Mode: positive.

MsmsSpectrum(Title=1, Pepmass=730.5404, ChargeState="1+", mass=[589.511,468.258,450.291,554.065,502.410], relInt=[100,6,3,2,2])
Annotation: Composition C40H77NO8P+; not identified further. tR 2559 s. Energy setting: 35.

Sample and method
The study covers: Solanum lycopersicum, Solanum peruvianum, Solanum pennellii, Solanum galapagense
Instrument: LTQ-FT (Thermo Fisher Scientific)
This injection: tissue: fruit; organism: Solanum peruvianum; cultivar: LA0372
Study: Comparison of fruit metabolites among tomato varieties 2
